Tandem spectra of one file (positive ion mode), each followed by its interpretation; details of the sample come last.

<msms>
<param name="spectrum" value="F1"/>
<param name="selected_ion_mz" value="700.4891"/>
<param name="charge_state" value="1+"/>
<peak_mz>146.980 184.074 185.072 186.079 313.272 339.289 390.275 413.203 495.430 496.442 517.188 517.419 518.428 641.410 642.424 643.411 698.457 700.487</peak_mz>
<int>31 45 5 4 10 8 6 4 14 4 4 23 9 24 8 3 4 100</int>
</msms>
Ion formula C36H72NNaO8P+; adduct and structure open. Class: Glycerophospholipids. Another ion of the same compound would help confirm this. (p = 0.97). RT = 10.0 min.
Peaks: 184.074: C12H10NO+ | 313.272: C19H37O3+ | 339.289: C21H39O3+ | 413.203: C19H35NaO6P+ | 700.487: precursor

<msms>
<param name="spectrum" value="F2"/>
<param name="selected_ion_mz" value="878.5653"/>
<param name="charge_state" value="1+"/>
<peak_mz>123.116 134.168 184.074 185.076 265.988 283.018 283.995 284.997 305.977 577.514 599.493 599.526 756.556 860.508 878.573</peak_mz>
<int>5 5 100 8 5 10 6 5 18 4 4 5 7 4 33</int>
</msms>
Level 3: PC 44:12 | C52H80NO8P | [M+H]+. RT = 10.1 min.
Peaks: 123.116: C9H15+ | 184.074: C5H15NO4P+ | 283.995: C10H7NO7P+ | 878.573: precursor

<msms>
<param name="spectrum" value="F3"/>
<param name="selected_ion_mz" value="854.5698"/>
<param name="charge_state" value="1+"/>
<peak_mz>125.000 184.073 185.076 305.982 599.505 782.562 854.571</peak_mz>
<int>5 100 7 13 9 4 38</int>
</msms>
[M+H]+ of PC 42:10, C50H80NO8P. (p = 0.95). RT = 10.3 min.
Peaks: 125.000: C2H6O4P+ | 184.073: C5H15NO4P+ | 854.571: precursor

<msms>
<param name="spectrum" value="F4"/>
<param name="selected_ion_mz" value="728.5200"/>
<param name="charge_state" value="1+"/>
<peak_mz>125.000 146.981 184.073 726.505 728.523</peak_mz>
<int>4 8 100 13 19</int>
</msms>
Likely formula C40H74NO8P ([M+H]+, ion C40H75NO8P+). Class: Glycerophospholipids. (p = 0.91). RT = 10.3 min.
Peaks: 125.000: C2H6O4P+ | 184.073: C5H15NO4P+ | 728.523: precursor

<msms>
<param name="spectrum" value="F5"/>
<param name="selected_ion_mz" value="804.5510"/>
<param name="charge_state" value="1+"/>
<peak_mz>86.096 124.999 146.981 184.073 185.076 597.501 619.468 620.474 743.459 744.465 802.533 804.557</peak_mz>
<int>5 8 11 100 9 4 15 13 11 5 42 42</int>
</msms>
Likely formula C46H78NO8P ([M+H]+, ion C46H79NO8P+). Class: Glycerophospholipids. (p = 0.92). RT = 10.6 min.
Peaks: 86.096: C5H12N+ | 124.999: C2H6O4P+ | 184.073: C5H15NO4P+ | 804.557: precursor

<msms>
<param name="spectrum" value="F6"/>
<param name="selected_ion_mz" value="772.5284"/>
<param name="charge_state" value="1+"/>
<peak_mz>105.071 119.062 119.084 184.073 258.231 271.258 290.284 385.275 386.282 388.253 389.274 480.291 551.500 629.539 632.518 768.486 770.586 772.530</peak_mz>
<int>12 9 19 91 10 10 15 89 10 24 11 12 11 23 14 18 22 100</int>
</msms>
Ion formula C45H75NO7P+; adduct and structure open. Class: Glycerophospholipids. (p = 0.96). RT = 10.7 min.
Peaks: 105.071: C8H9+ | 184.073: C5H15NO4P+ | 290.284: C20H36N+ | 551.500: C35H67O4+ | 632.518: C39H71NO3P+ | 772.530: precursor

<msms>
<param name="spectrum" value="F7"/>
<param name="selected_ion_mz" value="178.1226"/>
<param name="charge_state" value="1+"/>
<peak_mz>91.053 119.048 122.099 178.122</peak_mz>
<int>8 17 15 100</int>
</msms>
Ion formula C11H16NO+; adduct and structure open. (p = 0.92). RT = 10.9 min.
Peaks: 91.053: C7H7+ | 119.048: C8H7O+ | 178.122: precursor

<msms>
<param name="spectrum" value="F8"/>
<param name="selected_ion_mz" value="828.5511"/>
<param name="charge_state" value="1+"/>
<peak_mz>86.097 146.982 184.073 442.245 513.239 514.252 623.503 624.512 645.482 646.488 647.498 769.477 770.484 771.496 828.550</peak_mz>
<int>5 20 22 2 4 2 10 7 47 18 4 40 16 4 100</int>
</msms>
Ion formula C46H80NNaO8P+; adduct and structure open. Class: Glycerophospholipids. (p = 0.98). RT = 11.2 min.
Peaks: 86.097: C5H12N+ | 442.245: C24H38NNaO3P+ | 513.239: C27H39NaO6P+ | 514.252: C23H42NNaO8P+ | 769.477: C43H71NaO8P+ | 770.484: C43H72NaO8P+• | 828.550: precursor

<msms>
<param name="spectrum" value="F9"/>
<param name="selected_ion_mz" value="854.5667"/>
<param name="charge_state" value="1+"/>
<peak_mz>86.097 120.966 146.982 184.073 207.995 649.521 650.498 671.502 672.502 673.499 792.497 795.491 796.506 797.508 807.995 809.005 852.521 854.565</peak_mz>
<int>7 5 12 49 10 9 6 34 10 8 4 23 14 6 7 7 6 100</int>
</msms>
Ion formula C48H82NNaO8P+; adduct and structure open. Class: Glycerophospholipids. (p = 0.97). RT = 11.4 min.
Peaks: 146.982: C2H5NaO4P+ | 795.491: C45H73NaO8P+ | 854.565: precursor

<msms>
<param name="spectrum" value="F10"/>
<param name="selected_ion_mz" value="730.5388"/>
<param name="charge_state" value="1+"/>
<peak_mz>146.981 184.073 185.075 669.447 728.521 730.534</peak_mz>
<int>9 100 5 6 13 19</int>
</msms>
Likely formula C40H76NO8P ([M+H]+, ion C40H77NO8P+). Class: Glycerophospholipids. (p = 0.96). RT = 11.5 min.
Peaks: 184.073: C5H15NO4P+ | 730.534: precursor

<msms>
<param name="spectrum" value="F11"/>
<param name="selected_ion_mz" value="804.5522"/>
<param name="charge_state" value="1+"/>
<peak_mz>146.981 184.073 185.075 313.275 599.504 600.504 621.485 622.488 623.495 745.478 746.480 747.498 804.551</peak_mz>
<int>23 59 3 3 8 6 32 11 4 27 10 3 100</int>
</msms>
Ion formula C44H80NNaO8P+; adduct and structure open. Class: Glycerophospholipids. (p = 0.98). RT = 11.7 min.
Peaks: 146.981: C2H5NaO4P+ | 599.504: C39H67O4+ | 745.478: C41H71NaO8P+ | 804.551: precursor

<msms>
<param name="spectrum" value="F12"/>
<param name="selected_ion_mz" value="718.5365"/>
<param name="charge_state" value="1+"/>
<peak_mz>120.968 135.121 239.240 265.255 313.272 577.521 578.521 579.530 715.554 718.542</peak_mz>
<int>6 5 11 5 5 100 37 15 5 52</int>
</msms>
Level 3: PE 34:1 | C39H76NO8P | [M+H]+. RT = 13.1 min.
Peaks: 120.968: C2H2O4P+ | 313.272: C19H37O3+ | 577.521: C37H69O4+ | 718.542: precursor

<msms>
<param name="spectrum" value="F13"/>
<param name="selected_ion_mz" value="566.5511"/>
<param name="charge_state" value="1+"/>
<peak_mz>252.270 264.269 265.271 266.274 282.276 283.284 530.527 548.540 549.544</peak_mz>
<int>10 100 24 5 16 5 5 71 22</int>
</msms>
Cer 18:1;O2/18:0, C36H71NO3, [M+H]+ (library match). (ceramide). RT = 13.4 min.
Peaks: 264.269: C18H34N+ | 530.527: C36H68NO+ | 548.540: C36H70NO2+

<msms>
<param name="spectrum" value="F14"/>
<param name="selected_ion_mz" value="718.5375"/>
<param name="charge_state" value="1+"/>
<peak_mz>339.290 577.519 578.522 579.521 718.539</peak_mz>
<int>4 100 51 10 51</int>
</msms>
PE 34:1, C39H76NO8P, [M+H]+; phosphatidylethanolamine by its class-specific fragments. RT = 13.5 min.
Peaks: 339.290: C21H39O3+ | 577.519: C37H69O4+ | 718.539: precursor

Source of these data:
Species: Mus musculus
MS platform: Bruker impact HD (Q-TOF)
Preparation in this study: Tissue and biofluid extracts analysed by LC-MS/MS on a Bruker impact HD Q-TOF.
Time: embryonic day 17.5
Study: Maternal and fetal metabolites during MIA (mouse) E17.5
Keywords: Microbiome, pregnancy, fetomaternal
